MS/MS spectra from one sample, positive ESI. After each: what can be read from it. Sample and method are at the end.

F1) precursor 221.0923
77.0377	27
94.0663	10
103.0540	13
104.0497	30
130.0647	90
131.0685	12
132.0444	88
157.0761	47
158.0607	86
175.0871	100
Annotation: C11H13N2O3+; most likely C11H12N2O3 as [M+H]+. No structure assigned. Class: Indoles and derivatives. Eluted at 4.6 min.
Structure candidates for C11H12N2O3 [M+H]+, most likely first: 0.21 Oxindolylalanine, NC(CC1C(=O)Nc2ccccc21)C(=O)O | 0.05 2-amino-3-(3-hydroxyindol-3-yl)propanoic acid, NC(CC1(O)C=Nc2ccccc21)C(=O)O | 0.04 2-(3-amino-2-oxo-3,4-dihydro-1H-quinolin-4-yl)acetic acid, NC1C(=O)Nc2ccccc2C1CC(=O)O | 0.03 NC1CC2(O)C(O)c3ccccc3N2C1=O (in silico) | 0.67 something else

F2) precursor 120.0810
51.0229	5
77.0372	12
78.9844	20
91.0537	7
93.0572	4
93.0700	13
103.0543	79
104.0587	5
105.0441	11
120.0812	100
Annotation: Assigned ions: 103.0543 C8H7+, 93.0700 C7H9+, 91.0537 C7H7+, 51.0229 C4H3+. Composition C8H10N+; not identified further. Possibly formed in the source. Eluted at 4.6 min.

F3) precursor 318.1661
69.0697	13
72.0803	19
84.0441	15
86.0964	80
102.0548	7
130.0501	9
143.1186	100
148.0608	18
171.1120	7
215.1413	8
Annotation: C13H24N3O6+; most likely C13H23N3O6 as [M+H]+. No structure assigned. Class: Polypeptides. Eluted at 4.6 min.
Structure candidates for C13H23N3O6 [M+H]+, most likely first: 0.44 Gly-Ile-Glu, CCC(C)C(NC(=O)CN)C(=O)NC(CCC(=O)O)C(=O)O | 0.56 something else

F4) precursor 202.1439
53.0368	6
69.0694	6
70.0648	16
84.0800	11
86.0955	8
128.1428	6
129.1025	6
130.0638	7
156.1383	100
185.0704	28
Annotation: Fragments: 156.1383 C9H18NO+, 84.0800 C5H10N+, 70.0648 C4H8N+. Composition C10H20NO3+; not identified further. Class: Carboxylic acids and derivatives. Eluted at 4.6 min.

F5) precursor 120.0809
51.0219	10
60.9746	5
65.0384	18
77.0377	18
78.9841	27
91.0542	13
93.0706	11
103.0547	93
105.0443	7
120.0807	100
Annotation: Composition C8H10N+; not identified further. Possibly formed in the source. Eluted at 4.6 min.

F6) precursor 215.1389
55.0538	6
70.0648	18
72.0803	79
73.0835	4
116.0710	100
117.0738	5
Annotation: Level 2: Valylproline | C10H18N2O3 | [M+H]+ | CC(C)C(N)C(=O)N1CCCC1C(=O)O. Eluted at 4.6 min.

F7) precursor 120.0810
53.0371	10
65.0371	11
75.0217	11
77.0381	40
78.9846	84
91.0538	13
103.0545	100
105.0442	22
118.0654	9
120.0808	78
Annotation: Composition C8H10N+; not identified further. Possibly formed in the source. Eluted at 4.6 min.

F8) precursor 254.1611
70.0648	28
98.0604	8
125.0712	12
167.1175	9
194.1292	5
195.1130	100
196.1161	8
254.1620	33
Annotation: Assigned ions: 195.1130 C10H15N2O2+, 167.1175 C9H15N2O+, 125.0712 C6H9N2O+, 70.0648 C4H8N+. Composition C11H20N5O2+; not identified further. Eluted at 4.6 min.

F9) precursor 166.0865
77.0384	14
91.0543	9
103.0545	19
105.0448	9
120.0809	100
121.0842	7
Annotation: [M+H]+, C9H11NO2, NC(Cc1ccccc1)C(=O)O, Phenylalanine [level 2]. Eluted at 4.6 min.

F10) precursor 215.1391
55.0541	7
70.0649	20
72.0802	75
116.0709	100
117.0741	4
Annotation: [M+H]+ of Valylproline (C10H18N2O3); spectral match. CC(C)C(N)C(=O)N1CCCC1C(=O)O. Eluted at 4.6 min.

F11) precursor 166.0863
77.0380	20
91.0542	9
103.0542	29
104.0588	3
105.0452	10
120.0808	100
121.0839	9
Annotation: C9H11NO2, seen as [M+H]+; assigned to Phenylalanine, NC(Cc1ccccc1)C(=O)O. Class: Carboxylic acids and derivatives. Eluted at 4.6 min.
Structure candidates for C9H11NO2 [M+H]+, most likely first: 0.93 Phenylalanine, NC(Cc1ccccc1)C(=O)O | 0.07 something else

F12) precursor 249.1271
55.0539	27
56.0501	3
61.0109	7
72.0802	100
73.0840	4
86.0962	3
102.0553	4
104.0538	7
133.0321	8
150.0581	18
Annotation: C10H20N2O3S, [M+H]+: CSCCC(NC(=O)C(N)C(C)C)C(=O)O or an isomer (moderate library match). Eluted at 4.6 min.

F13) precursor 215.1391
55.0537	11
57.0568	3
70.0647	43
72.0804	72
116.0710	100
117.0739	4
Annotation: [M+H]+ of Valylproline (C10H18N2O3); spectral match. CC(C)C(N)C(=O)N1CCCC1C(=O)O. Eluted at 4.6 min.

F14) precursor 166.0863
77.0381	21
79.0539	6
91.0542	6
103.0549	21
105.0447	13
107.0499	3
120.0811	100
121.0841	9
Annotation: Composition C9H12NO2+; not identified further. Eluted at 4.6 min.

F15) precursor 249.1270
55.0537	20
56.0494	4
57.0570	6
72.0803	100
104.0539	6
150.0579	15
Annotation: [M+H]+ of C10H20N2O3S; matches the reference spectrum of CSCCC(NC(=O)C(N)C(C)C)C(=O)O. Eluted at 4.6 min.

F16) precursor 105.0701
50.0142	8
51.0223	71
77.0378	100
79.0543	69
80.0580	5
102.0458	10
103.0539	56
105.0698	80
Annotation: Composition C8H9+; not identified further. Eluted at 4.6 min.

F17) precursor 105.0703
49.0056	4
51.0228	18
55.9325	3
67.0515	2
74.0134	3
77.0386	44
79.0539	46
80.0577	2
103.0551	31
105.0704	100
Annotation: Composition C8H9+; not identified further. Eluted at 4.6 min.

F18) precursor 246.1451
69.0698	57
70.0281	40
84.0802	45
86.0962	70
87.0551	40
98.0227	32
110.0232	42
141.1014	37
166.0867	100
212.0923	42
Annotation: C10H20N3O4+; most likely C10H19N3O4 as [M+H]+. No structure assigned. Eluted at 4.7 min.

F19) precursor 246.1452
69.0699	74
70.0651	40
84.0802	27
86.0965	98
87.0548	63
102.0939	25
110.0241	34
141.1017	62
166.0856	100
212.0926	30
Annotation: Peaks explained: 166.0856 C9H12NO2+, 86.0965 C5H12N+. C10H20N3O4+; most likely C10H19N3O4 as [M+H]+. No structure assigned. Eluted at 4.7 min.
Structure candidates for C10H19N3O4 [M+H]+, most likely first: 0.08 Asparaginyl-Isoleucine, CCC(C)C(NC(=O)C(N)CC(N)=O)C(=O)O | 0.06 Asn-Leu, CC(C)CC(NC(=O)C(N)CC(N)=O)C(=O)O | 0.86 something else

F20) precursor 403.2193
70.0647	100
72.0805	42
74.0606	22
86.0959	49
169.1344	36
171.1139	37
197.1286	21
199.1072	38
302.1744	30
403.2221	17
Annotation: Peaks explained: 86.0959 C5H12N+, 70.0647 C4H8N+. C17H31N4O7+; most likely C17H30N4O7 as [M+H]+. No structure assigned. Eluted at 4.7 min.
Structure candidates for C17H30N4O7 [M+H]+, most likely first: 0.19 CC(C)C(NC(=O)C1CCCN1C(=O)C(N)C(C)O)C(=O)NC(CO)C(=O)O (in silico) | 0.81 something else

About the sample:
Organism or sample type: Pseudomonas aeruginosa
MS platform: timsTOF Pro
Preparation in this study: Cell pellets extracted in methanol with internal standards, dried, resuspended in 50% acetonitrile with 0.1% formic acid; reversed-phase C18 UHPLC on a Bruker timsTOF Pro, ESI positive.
Time: grown to OD600 about 2
Method: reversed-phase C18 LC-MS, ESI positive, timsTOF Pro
Extract: methanol
Strain: isolate CH2682
Material: bacterial cell pellet
Medium: LB medium
Dataset: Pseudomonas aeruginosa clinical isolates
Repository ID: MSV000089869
